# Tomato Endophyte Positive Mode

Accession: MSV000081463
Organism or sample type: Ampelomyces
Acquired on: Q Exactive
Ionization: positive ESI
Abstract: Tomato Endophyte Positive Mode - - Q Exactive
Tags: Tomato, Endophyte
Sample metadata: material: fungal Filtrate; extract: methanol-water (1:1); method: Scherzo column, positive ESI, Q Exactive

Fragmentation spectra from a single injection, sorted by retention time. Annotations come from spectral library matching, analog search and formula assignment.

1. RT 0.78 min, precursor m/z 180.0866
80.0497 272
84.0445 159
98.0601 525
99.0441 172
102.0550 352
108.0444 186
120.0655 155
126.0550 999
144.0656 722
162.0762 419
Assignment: C6H14NO5+; most likely C6H13NO5 as [M+H]+. No structure assigned.
Candidates for C6H13NO5 [M+H]+, with the chance of each: azepane-2,3,4,5,6-pentol, OC1CNC(O)C(O)C(O)C1O: 6%; Nojirimycin, OCC1NC(O)C(O)C(O)C1O: 4%; 5-[(1S)-1,2-dihydroxyethyl]pyrrolidine-2,3,4-triol, OCC(O)C1NC(O)C(O)C1O: 4%; other: 86%
Peak formulas, by exact mass: 162.0762: C6H12NO4+ (H2O lost); 144.0656: C6H10NO3+ (2 H2O lost); 126.0550: C6H8NO2+ (3 H2O lost); 120.0655: C4H10NO3+ (C2H4O2 lost); 108.0444: C6H6NO+ (H8O4 lost); 102.0550: C4H8NO2+ (C2H6O3 lost); 99.0441: C5H7O2+ (CH7NO3 lost); 98.0601: C5H8NO+ (CH6O4 lost); 84.0445: C4H6NO+ (C2H8O4 lost); 80.0497: C5H6N+

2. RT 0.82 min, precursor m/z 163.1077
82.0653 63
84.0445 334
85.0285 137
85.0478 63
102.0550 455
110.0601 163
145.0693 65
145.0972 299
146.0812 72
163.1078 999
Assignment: Composition C6H15N2O3+; not identified further.
Peak formulas, by exact mass: 163.1078: C6H15N2O3+ precursor; 146.0812: C6H12NO3+ (NH3 lost); 145.0972: C6H13N2O2+ (H2O lost); 110.0601: C6H8NO+ (2 H2O + NH3 lost); 102.0550: C4H8NO2+ (C2H7NO lost); 85.0285: C4H5O2+ (C2H10N2O lost); 84.0445: C4H6NO+ (C2H9NO2 lost); 82.0653: C5H8N+ (CH7NO3 lost)

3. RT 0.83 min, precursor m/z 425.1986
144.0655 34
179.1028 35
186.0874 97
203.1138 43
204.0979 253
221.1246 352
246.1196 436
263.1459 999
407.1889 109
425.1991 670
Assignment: C14H29N6O9+; most likely C14H28N6O9 as [M+H]+. No structure assigned. Likely class: Organooxygen compounds.
Peak formulas, by exact mass: 425.1991: C14H29N6O9+ precursor; 407.1889: C14H27N6O8+ (H2O lost); 263.1459: C8H19N6O4+; 246.1196: C8H16N5O4+; 221.1246: C7H17N4O4+; 204.0979: C7H14N3O4+; 203.1138: C7H15N4O3+; 186.0874: C7H12N3O3+

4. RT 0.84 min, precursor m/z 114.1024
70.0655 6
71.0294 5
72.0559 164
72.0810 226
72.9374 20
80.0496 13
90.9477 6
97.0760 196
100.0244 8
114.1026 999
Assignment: Composition C5H12N3+; not identified further.
Peak formulas, by exact mass: 114.1026: C5H12N3+ precursor; 97.0760: C5H9N2+ (NH3 lost); 72.0810: C4H10N+ (CH2N2 lost)

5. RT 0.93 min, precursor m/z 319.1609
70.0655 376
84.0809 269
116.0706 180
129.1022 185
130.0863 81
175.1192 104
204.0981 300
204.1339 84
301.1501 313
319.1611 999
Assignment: C12H23N4O6+; most likely C12H22N4O6 as [M+H]+. No structure assigned. Likely class: Carboxylic acids and derivatives.
Candidates for C12H22N4O6 [M+H]+, with the chance of each: Imidazolone A, NC(CCCN=C1NC(=O)C(CC(O)C(O)CO)N1)C(=O)O: 9%; aspartylglycyllysine, NCCCCC(NC(=O)CNC(=O)C(N)CC(=O)O)C(=O)O: 3%; NC1=NC(CC(O)C(O)CO)C(=O)N1CCCC(N)C(=O)O: 3%; other: 85%
Peak formulas, by exact mass: 319.1611: C12H23N4O6+ precursor; 301.1501: C12H21N4O5+ (H2O lost); 204.1339: C8H18N3O3+; 204.0981: C7H14N3O4+; 175.1192: C6H15N4O2+; 130.0863: C6H12NO2+; 129.1022: C6H13N2O+; 116.0706: C5H10NO2+; 84.0809: C5H10N+; 70.0655: C4H8N+

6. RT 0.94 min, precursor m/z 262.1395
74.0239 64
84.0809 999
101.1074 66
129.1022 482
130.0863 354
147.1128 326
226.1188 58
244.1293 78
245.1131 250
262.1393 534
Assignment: C10H20N3O5+; most likely C10H19N3O5 as [M+H]+. No structure assigned.
Candidates for C10H19N3O5 [M+H]+, with the chance of each: Aspartylysine, NCCCCC(NC(=O)CC(N)C(=O)O)C(=O)O: 48%; Alpha-Aspartyl-lysine, NCCCCC(NC(=O)C(N)CC(=O)O)C(=O)O: 3%; other: 49%
Peak formulas, by exact mass: 262.1393: C10H20N3O5+ precursor; 245.1131: C10H17N2O5+ (NH3 lost); 244.1293: C10H18N3O4+ (H2O lost); 226.1188: C10H16N3O3+ (2 H2O lost); 147.1128: C6H15N2O2+; 130.0863: C6H12NO2+; 129.1022: C6H13N2O+; 101.1074: C5H13N2+; 84.0809: C5H10N+; 74.0239: C2H4NO2+

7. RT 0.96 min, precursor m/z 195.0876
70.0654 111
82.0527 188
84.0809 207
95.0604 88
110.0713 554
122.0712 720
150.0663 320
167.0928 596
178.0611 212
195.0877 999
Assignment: Composition C8H11N4O2+; not identified further.
Peak formulas, by exact mass: 195.0877: C8H11N4O2+ precursor; 178.0611: C8H8N3O2+ (NH3 lost); 167.0928: C7H11N4O+ (CO lost); 150.0663: C7H8N3O+ (CH3NO lost); 122.0712: C6H8N3+ (C2H3NO2 lost); 110.0713: C5H8N3+ (C3H3NO2 lost); 95.0604: C5H7N2+; 84.0809: C5H10N+; 70.0654: C4H8N+

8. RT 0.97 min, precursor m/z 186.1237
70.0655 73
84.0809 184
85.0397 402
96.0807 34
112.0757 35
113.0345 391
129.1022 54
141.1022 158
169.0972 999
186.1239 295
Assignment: Composition C8H16N3O2+; not identified further.
Candidates for C8H15N3O2 [M+H]+, with the chance of each: NCCCCC1NC(=O)CNC1=O: 34%; other: 66%
Peak formulas, by exact mass: 186.1239: C8H16N3O2+ precursor; 169.0972: C8H13N2O2+ (NH3 lost); 141.1022: C7H13N2O+ (CH3NO lost); 129.1022: C6H13N2O+ (C2H3NO lost); 113.0345: C4H5N2O2+ (C4H11N lost); 85.0397: C3H5N2O+; 84.0809: C5H10N+; 70.0655: C4H8N+

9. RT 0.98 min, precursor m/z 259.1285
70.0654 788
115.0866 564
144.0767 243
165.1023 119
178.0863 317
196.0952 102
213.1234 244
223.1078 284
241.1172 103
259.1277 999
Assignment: Composition C11H19N2O5+; not identified further.
Peak formulas, by exact mass: 259.1277: C11H19N2O5+ precursor; 223.1078: C11H15N2O3+ (2 H2O lost); 213.1234: C10H17N2O3+ (CH2O2 lost); 178.0863: C10H12NO2+ (CH7NO3 lost); 165.1023: C9H13N2O+ (C2H6O4 lost); 115.0866: C5H11N2O+; 70.0654: C4H8N+

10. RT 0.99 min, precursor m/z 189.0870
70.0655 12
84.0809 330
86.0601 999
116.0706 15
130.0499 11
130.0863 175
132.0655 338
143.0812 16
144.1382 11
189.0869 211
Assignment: C7H13N2O4+; most likely C7H12N2O4 as [M+H]+. No structure assigned.
Candidates for C7H12N2O4 [M+H]+, with the chance of each: glycyl-hydroxyproline, NCC(=O)N1CC(O)CC1C(=O)O: 25%; O=C(O)CNC(=O)C1CC(O)CN1: 5%; other: 70%
Peak formulas, by exact mass: 189.0869: C7H13N2O4+ precursor; 132.0655: C5H10NO3+ (C2H3NO lost); 130.0863: C6H12NO2+ (CHNO2 lost); 86.0601: C4H8NO+; 84.0809: C5H10N+

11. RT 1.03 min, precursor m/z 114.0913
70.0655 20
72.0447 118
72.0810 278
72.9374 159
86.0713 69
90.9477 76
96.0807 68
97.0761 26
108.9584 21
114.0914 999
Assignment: C6H12NO+; most likely C6H11NO as [M+H]+. No structure assigned.
Peak formulas, by exact mass: 114.0914: C6H12NO+ precursor; 96.0807: C6H10N+ (H2O lost); 72.0810: C4H10N+ (C2H2O lost); 72.0447: C3H6NO+ (C3H6 lost); 70.0655: C4H8N+ (C2H4O lost)

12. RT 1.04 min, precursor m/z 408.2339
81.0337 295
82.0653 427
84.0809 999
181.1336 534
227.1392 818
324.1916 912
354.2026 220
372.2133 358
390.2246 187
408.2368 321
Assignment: C17H34N3O8+; most likely C17H33N3O8 as [M+H]+. No structure assigned.
Candidates for C17H33N3O8 [M+H]+, with the chance of each: CC(C)C(NC(=O)C(N)CCCCNCC(=O)C(O)C(O)C(O)CO)C(=O)O (in silico): 13%; other: 87%
Peak formulas, by exact mass: 408.2368: C17H34N3O8+ precursor; 390.2246: C17H32N3O7+ (H2O lost); 372.2133: C17H30N3O6+ (2 H2O lost); 354.2026: C17H28N3O5+ (3 H2O lost); 324.1916: C16H26N3O4+ (CH8O4 lost); 227.1392: C11H19N2O3+; 181.1336: C10H17N2O+; 84.0809: C5H10N+; 82.0653: C5H8N+; 81.0337: C5H5O+

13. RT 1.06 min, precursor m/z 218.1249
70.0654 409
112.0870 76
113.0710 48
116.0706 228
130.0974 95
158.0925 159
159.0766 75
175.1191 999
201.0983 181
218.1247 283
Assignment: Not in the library, but it fragments like Valylarginine (CC(C)C(N)C(=O)NC(CCCN=C(N)N)C(=O)O) offset by -56.0626 = -C4H8. Likely C7H15N5O3, observed as [M+H]+. The scaffold is a hypothesis.
Peak formulas, by exact mass: 218.1247: C7H16N5O3+ precursor; 201.0983: C7H13N4O3+ (NH3 lost); 175.1191: C6H15N4O2+ (HNCO lost); 159.0766: C6H11N2O3+ (CH5N3 lost); 158.0925: C6H12N3O2+ (CH4N2O lost); 130.0974: C5H12N3O+ (C2H4N2O2 lost); 116.0706: C5H10NO2+; 113.0710: C5H9N2O+; 112.0870: C5H10N3+; 70.0654: C4H8N+

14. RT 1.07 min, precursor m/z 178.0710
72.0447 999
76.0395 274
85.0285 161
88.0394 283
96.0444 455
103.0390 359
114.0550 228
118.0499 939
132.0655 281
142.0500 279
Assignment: Composition C6H12NO5+; not identified further.
Peak formulas, by exact mass: 142.0500: C6H8NO3+ (2 H2O lost); 132.0655: C5H10NO3+ (CH2O2 lost); 118.0499: C4H8NO3+ (C2H4O2 lost); 114.0550: C5H8NO2+ (CH2O2 + H2O lost); 103.0390: C4H7O3+ (C2H5NO2 lost); 96.0444: C5H6NO+ (CH6O4 lost); 88.0394: C3H6NO2+ (C3H6O3 lost); 85.0285: C4H5O2+ (C2H7NO3 lost); 76.0395: C2H6NO2+; 72.0447: C3H6NO+

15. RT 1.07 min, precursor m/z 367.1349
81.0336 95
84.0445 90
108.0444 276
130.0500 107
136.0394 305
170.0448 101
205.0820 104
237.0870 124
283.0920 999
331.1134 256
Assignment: C13H23N2O10+; most likely C13H22N2O10 as [M+H]+. No structure assigned.
Peak formulas, by exact mass: 331.1134: C13H19N2O8+ (2 H2O lost); 283.0920: C12H15N2O6+ (CH8O4 lost); 237.0870: C11H13N2O4+; 205.0820: C7H13N2O5+; 170.0448: C7H8NO4+; 136.0394: C7H6NO2+; 130.0500: C5H8NO3+; 108.0444: C6H6NO+; 84.0445: C4H6NO+; 81.0336: C5H5O+

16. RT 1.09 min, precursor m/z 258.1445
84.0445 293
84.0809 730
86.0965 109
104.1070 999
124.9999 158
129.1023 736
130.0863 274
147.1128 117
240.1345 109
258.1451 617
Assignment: Composition C11H20N3O4+; not identified further.
Peak formulas, by exact mass: 258.1451: C11H20N3O4+ precursor; 240.1345: C11H18N3O3+ (H2O lost); 147.1128: C6H15N2O2+; 130.0863: C6H12NO2+; 129.1023: C6H13N2O+; 104.1070: C5H14NO+; 86.0965: C5H12N+; 84.0809: C5H10N+; 84.0445: C4H6NO+

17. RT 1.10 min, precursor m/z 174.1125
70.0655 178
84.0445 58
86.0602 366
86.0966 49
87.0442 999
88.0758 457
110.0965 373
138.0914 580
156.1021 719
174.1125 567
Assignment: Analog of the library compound (CC(CO)NCCCC(=O)O); mass difference +12.0000, +C. Ion C8H16NO3+, neutral C8H15NO3. The link is tentative.
Peak formulas, by exact mass: 174.1125: C8H16NO3+ precursor; 156.1021: C8H14NO2+ (H2O lost); 138.0914: C8H12NO+ (2 H2O lost); 110.0965: C7H12N+ (CH2O2 + H2O lost); 88.0758: C4H10NO+ (C4H6O2 lost); 87.0442: C4H7O2+ (C4H9NO lost); 86.0602: C4H8NO+ (C4H8O2 lost); 70.0655: C4H8N+

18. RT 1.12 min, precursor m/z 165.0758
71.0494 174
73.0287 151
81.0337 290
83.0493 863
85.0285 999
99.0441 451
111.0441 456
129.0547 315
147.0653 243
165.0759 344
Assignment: Composition C6H13O5+; not identified further.
Peak formulas, by exact mass: 165.0759: C6H13O5+ precursor; 147.0653: C6H11O4+ (H2O lost); 129.0547: C6H9O3+ (2 H2O lost); 111.0441: C6H7O2+ (3 H2O lost); 99.0441: C5H7O2+ (CH6O3 lost); 85.0285: C4H5O2+ (C2H8O3 lost); 83.0493: C5H7O+ (CH6O4 lost); 81.0337: C5H5O+ (CH8O4 lost); 73.0287: C3H5O2+ (C3H8O3 lost); 71.0494: C4H7O+ (C2H6O4 lost)

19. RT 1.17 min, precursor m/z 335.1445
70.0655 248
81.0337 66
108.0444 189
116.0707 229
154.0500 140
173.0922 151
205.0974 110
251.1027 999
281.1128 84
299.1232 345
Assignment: C13H23N2O8+; most likely C13H22N2O8 as [M+H]+. No structure assigned.
Candidates for C13H22N2O8 [M+H]+, with the chance of each: O=C(CNCC(=O)N1CCCC1C(=O)O)C(O)C(O)C(O)CO (in silico): 17%; other: 83%
Peak formulas, by exact mass: 299.1232: C13H19N2O6+ (2 H2O lost); 281.1128: C13H17N2O5+ (3 H2O lost); 251.1027: C12H15N2O4+ (CH8O4 lost); 205.0974: C11H13N2O2+; 173.0922: C7H13N2O3+; 154.0500: C7H8NO3+; 116.0707: C5H10NO2+; 108.0444: C6H6NO+; 81.0337: C5H5O+; 70.0655: C4H8N+

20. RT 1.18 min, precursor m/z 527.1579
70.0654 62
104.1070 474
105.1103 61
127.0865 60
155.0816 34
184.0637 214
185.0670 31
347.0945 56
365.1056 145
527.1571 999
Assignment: C26H20FN8O4+ fits the precursor and fragments; [M+H]+ of C26H19FN8O4. Structure not assigned.
Peak formulas, by exact mass: 527.1571: C26H20FN8O4+ precursor; 347.0945: C19H12FN4O2+; 184.0637: C6H7FN5O+; 155.0816: C7H11N2O2+; 127.0865: C6H11N2O+; 70.0654: C4H8N+

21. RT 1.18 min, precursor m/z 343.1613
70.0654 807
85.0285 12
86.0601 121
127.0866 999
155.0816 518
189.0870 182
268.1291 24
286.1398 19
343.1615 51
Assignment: C14H23N4O6+; most likely C14H22N4O6 as [M+H]+. No structure assigned.
Candidates for C14H22N4O6 [M+H]+, with the chance of each: NCC(=O)N1CCCC1C(=O)N1CC(O)CC1C(=O)NCC(=O)O (in silico): 20%; other: 80%
Peak formulas, by exact mass: 343.1615: C14H23N4O6+ precursor; 189.0870: C7H13N2O4+; 155.0816: C7H11N2O2+; 127.0866: C6H11N2O+; 86.0601: C4H8NO+; 70.0654: C4H8N+

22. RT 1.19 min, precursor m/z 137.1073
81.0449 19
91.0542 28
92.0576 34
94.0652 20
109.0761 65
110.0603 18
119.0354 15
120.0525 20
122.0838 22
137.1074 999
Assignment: C8H13N2+; most likely C8H12N2 as [M+H]+. No structure assigned.
Candidates for C8H12N2 [M+H]+, with the chance of each: 3-Ethyl-2,5-dimethylpyrazine, CCc1nc(C)cnc1C: 30%; 2-ethyl-3,5-dimethylpyrazine, CCc1ncc(C)nc1C: 29%; 2,5-diethylpyrazine, CCc1cnc(CC)cn1: 6%; other: 35%
Peak formulas, by exact mass: 137.1074: C8H13N2+ precursor; 122.0838: C7H10N2+•; 109.0761: C6H9N2+ (C2H4 lost); 94.0652: C6H8N+ (C2H5N lost); 91.0542: C7H7+ (CH6N2 lost); 81.0449: C4H5N2+ (C4H8 lost)

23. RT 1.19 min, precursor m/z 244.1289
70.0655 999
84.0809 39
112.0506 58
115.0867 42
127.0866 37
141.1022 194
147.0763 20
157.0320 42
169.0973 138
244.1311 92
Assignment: C10H18N3O4+; most likely C10H17N3O4 as [M+H]+. No structure assigned.
Candidates for C10H17N3O4 [M+H]+, with the chance of each: Gly-Pro-Ala, CC(NC(=O)C1CCCN1C(=O)CN)C(=O)O: 21%; Pro-Ala-Gly, CC(NC(=O)C1CCCN1)C(=O)NCC(=O)O: 5%; other: 74%
Peak formulas, by exact mass: 244.1311: C10H18N3O4+ precursor; 169.0973: C8H13N2O2+ (C2H5NO2 lost); 141.1022: C7H13N2O+; 115.0867: C5H11N2O+; 112.0506: C4H6N3O+; 70.0655: C4H8N+

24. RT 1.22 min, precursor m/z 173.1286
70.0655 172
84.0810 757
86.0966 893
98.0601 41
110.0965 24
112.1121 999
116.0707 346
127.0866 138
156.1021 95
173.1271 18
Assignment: Composition C8H17N2O2+; not identified further.
Peak formulas, by exact mass: 173.1271: C8H17N2O2+ precursor; 156.1021: C8H14NO2+ (NH3 lost); 127.0866: C6H11N2O+ (C2H6O lost); 116.0707: C5H10NO2+ (C3H7N lost); 112.1121: C7H14N+ (CH3NO2 lost); 98.0601: C5H8NO+ (C3H9NO lost); 86.0966: C5H12N+ (C3H5NO2 lost); 84.0810: C5H10N+ (C3H7NO2 lost); 70.0655: C4H8N+

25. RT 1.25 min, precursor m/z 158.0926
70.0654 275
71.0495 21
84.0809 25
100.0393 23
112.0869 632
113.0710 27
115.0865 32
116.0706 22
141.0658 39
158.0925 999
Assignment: Composition C6H12N3O2+; not identified further. Likely class: Carboxylic acids and derivatives.
Peak formulas, by exact mass: 158.0925: C6H12N3O2+ precursor; 141.0658: C6H9N2O2+ (NH3 lost); 115.0865: C5H11N2O+ (HNCO lost); 113.0710: C5H9N2O+ (CH3NO lost); 112.0869: C5H10N3+ (CH2O2 lost); 70.0654: C4H8N+ (C2H4N2O2 lost)

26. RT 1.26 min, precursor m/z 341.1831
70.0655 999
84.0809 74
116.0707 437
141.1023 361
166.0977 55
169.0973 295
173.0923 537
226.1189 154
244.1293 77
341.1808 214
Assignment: C15H25N4O5+; most likely C15H24N4O5 as [M+H]+. No structure assigned.
Candidates for C15H24N4O5 [M+H]+, with the chance of each: CC(NC(=O)C1CCCN1)C(=O)NCC(=O)N1CCCC1C(=O)O (in silico): 23%; other: 77%
Peak formulas, by exact mass: 341.1808: C15H25N4O5+ precursor; 244.1293: C10H18N3O4+ (C5H7NO lost); 226.1189: C10H16N3O3+; 173.0923: C7H13N2O3+; 169.0973: C8H13N2O2+; 166.0977: C8H12N3O+; 141.1023: C7H13N2O+; 116.0707: C5H10NO2+; 84.0809: C5H10N+; 70.0655: C4H8N+

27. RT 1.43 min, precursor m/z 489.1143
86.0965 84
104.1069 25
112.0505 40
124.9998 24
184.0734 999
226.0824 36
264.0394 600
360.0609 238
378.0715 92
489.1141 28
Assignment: [M+H]+, C14H26N4O11P2, C[N+](C)(C)CCOP(=O)(O)OP(=O)([O-])OCC1OC(n2ccc(=N)nc2O)C(O)C1O, Citicoline [level 2].
Peak formulas, by exact mass: 489.1141: C14H27N4O11P2+ precursor; 378.0715: C10H22NO10P2+; 360.0609: C10H20NO9P2+; 264.0394: C5H16NO7P2+ (*OP(=O)([O-])OP(=O)(O)OCC[N+](C)(C)C); 226.0824: C9H12N3O4+ (*CC1OC(n2ccc(=N)nc2O)C(O)C1O); 184.0734: C5H15NO4P+ phosphocholine head group; 124.9998: C2H6O4P+; 112.0505: C4H6N3O+ (*n1ccc(=N)nc1O); 104.1069: C5H14NO+ choline; 86.0965: C5H12N+

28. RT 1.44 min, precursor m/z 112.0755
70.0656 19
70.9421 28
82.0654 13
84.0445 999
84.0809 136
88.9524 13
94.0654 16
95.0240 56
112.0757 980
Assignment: Composition C6H10NO+; not identified further.
Peak formulas, by exact mass: 112.0757: C6H10NO+ precursor; 84.0809: C5H10N+ (CO lost); 84.0445: C4H6NO+ (C2H4 lost)

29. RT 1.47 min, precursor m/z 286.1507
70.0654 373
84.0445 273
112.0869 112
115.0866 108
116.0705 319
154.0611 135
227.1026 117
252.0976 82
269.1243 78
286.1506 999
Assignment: C11H20N5O4+; most likely C11H19N5O4 as [M+H]+. No structure assigned.
Candidates for C11H19N5O4 [M+H]+, with the chance of each: NC(N)=NCCCC(NC(=O)C1CCC(=O)N1)C(=O)O: 17%; other: 83%
Peak formulas, by exact mass: 286.1506: C11H20N5O4+ precursor; 269.1243: C11H17N4O4+ (NH3 lost); 227.1026: C10H15N2O4+ (CH5N3 lost); 154.0611: C6H8N3O2+; 116.0705: C5H10NO2+; 115.0866: C5H11N2O+; 112.0869: C5H10N3+; 84.0445: C4H6NO+; 70.0654: C4H8N+

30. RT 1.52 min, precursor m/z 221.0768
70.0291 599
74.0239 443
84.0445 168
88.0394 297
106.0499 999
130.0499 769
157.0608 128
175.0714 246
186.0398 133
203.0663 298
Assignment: C7H13N2O6+; most likely C7H12N2O6 as [M+H]+. No structure assigned.
Candidates for C7H12N2O6 [M+H]+, with the chance of each: beta-Aspartylserine, NC(CC(=O)NC(CO)C(=O)O)C(=O)O: 37%; Asp-Ser, NC(CC(=O)O)C(=O)NC(CO)C(=O)O: 4%; other: 59%
Peak formulas, by exact mass: 203.0663: C7H11N2O5+ (H2O lost); 186.0398: C7H8NO5+ (H2O + NH3 lost); 175.0714: C6H11N2O4+ (CH2O2 lost); 157.0608: C6H9N2O3+ (CH2O2 + H2O lost); 130.0499: C5H8NO3+ (C2H5NO3 lost); 106.0499: C3H8NO3+; 88.0394: C3H6NO2+; 84.0445: C4H6NO+; 74.0239: C2H4NO2+; 70.0291: C3H4NO+

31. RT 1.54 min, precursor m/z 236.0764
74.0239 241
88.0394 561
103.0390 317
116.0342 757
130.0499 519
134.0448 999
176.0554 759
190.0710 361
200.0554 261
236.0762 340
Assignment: C8H14NO7+; most likely C8H13NO7 as [M+H]+. No structure assigned. Likely class: Carboxylic acids and derivatives.
Candidates for C8H13NO7 [M+H]+, with the chance of each: O=C(O)CC(O)CNC(CC(=O)O)C(=O)O (in silico): 7%; 2-[(1-carboxy-3-hydroxypropan-2-yl)amino]butanedioic acid, O=C(O)CC(CO)NC(CC(=O)O)C(=O)O: 6%; other: 87%
Peak formulas, by exact mass: 236.0762: C8H14NO7+ precursor; 200.0554: C8H10NO5+ (2 H2O lost); 190.0710: C7H12NO5+ (CH2O2 lost); 176.0554: C6H10NO5+ (C2H4O2 lost); 134.0448: C4H8NO4+; 130.0499: C5H8NO3+; 116.0342: C4H6NO3+; 103.0390: C4H7O3+; 88.0394: C3H6NO2+; 74.0239: C2H4NO2+

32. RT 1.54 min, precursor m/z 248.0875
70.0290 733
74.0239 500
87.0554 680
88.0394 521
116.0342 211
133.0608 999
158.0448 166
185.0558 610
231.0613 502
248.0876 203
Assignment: Composition C8H14N3O6+; not identified further. Likely class: Carboxylic acids and derivatives.
Peak formulas, by exact mass: 248.0876: C8H14N3O6+ precursor; 231.0613: C8H11N2O6+ (NH3 lost); 185.0558: C7H9N2O4+ (CH5NO2 lost); 158.0448: C6H8NO4+ (C2H6N2O2 lost); 133.0608: C4H9N2O3+; 116.0342: C4H6NO3+; 88.0394: C3H6NO2+; 87.0554: C3H7N2O+; 74.0239: C2H4NO2+; 70.0290: C3H4NO+

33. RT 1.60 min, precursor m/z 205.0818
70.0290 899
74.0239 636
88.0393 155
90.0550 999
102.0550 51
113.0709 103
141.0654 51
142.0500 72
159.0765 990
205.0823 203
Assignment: C7H13N2O5+; most likely C7H12N2O5 as [M+H]+. No structure assigned.
Candidates for C7H12N2O5 [M+H]+, with the chance of each: beta-aspartyl-alanine, CC(NC(=O)CC(N)C(=O)O)C(=O)O: 38%; aspartylalanine, CC(NC(=O)C(N)CC(=O)O)C(=O)O: 14%; Ala-asp, CC(N)C(=O)NC(CC(=O)O)C(=O)O: 3%; other: 45%
Peak formulas, by exact mass: 205.0823: C7H13N2O5+ precursor; 159.0765: C6H11N2O3+ (CH2O2 lost); 142.0500: C6H8NO3+ (CH5NO2 lost); 141.0654: C6H9N2O2+ (CH2O2 + H2O lost); 113.0709: C5H9N2O+ (C2H4O4 lost); 102.0550: C4H8NO2+; 90.0550: C3H8NO2+; 88.0393: C3H6NO2+; 74.0239: C2H4NO2+; 70.0290: C3H4NO+

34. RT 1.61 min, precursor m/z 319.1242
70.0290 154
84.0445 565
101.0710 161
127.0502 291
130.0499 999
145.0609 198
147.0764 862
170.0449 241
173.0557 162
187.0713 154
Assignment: C11H19N4O7+; most likely C11H18N4O7 as [M+H]+. No structure assigned.
Peak formulas, by exact mass: 187.0713: C7H11N2O4+; 173.0557: C6H9N2O4+; 170.0449: C7H8NO4+; 147.0764: C5H11N2O3+; 145.0609: C5H9N2O3+; 130.0499: C5H8NO3+; 127.0502: C5H7N2O2+; 101.0710: C4H9N2O+; 84.0445: C4H6NO+; 70.0290: C3H4NO+

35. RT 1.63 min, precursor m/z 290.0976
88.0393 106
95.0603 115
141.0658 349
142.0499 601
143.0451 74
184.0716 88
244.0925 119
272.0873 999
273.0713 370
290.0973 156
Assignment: Composition C10H16N3O7+; not identified further.
Peak formulas, by exact mass: 290.0973: C10H16N3O7+ precursor; 273.0713: C10H13N2O7+ (NH3 lost); 272.0873: C10H14N3O6+ (H2O lost); 244.0925: C9H14N3O5+ (CH2O2 lost); 184.0716: C7H10N3O3+; 143.0451: C5H7N2O3+; 142.0499: C6H8NO3+; 141.0658: C6H9N2O2+; 95.0603: C5H7N2+; 88.0393: C3H6NO2+

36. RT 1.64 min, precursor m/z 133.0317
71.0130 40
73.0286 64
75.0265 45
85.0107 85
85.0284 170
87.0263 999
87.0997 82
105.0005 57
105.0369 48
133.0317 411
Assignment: Composition C5H9O2S+; not identified further.
Peak formulas, by exact mass: 133.0317: C5H9O2S+ precursor; 105.0369: C4H9OS+ (CO lost); 105.0005: C3H5O2S+ (C2H4 lost); 87.0263: C4H7S+ (CH2O2 lost); 85.0284: C4H5O2+ (CH4S lost); 85.0107: C4H5S+ (CH4O2 lost); 75.0265: C3H7S+ (C2H2O2 lost); 73.0286: C3H5O2+ (C2H4S lost); 71.0130: C3H3O2+ (C2H6S lost)

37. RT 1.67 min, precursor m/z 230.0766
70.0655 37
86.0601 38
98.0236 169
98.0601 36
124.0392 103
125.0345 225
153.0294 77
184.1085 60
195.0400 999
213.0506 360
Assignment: Composition C8H12N3O5+; not identified further.
Candidates for C8H11N3O5 [M+H]+, with the chance of each: NC(=O)CC1NC(=O)C(CC(=O)O)NC1=O (in silico): 5%; NC(=O)C=CC(=O)NC(CC(N)=O)C(=O)O (in silico): 5%; other: 90%
Peak formulas, by exact mass: 213.0506: C8H9N2O5+ (NH3 lost); 195.0400: C8H7N2O4+ (H2O + NH3 lost); 153.0294: C6H5N2O3+ (C2H7NO2 lost); 125.0345: C5H5N2O2+; 124.0392: C6H6NO2+; 98.0236: C4H4NO2+

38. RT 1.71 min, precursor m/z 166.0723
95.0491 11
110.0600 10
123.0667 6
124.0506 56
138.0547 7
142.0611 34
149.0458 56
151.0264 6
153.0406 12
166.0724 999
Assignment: C6H8N5O+; most likely C6H7N5O as [M+H]+. No structure assigned.
Candidates for C6H7N5O [M+H]+, with the chance of each: 7-MeG, Cn1cnc2nc(N)nc(O)c21: 31%; 1-Methylguanine, Cn1c(N)nc2nc[nH]c2c1=O: 9%; 9-Methylguanine, Cn1cnc2c(O)nc(N)nc21: 4%; other: 56%
Peak formulas, by exact mass: 166.0724: C6H8N5O+ precursor; 149.0458: C6H5N4O+ (NH3 lost); 124.0506: C5H6N3O+ (CH2N2 lost); 123.0667: C5H7N4+ (HNCO lost)
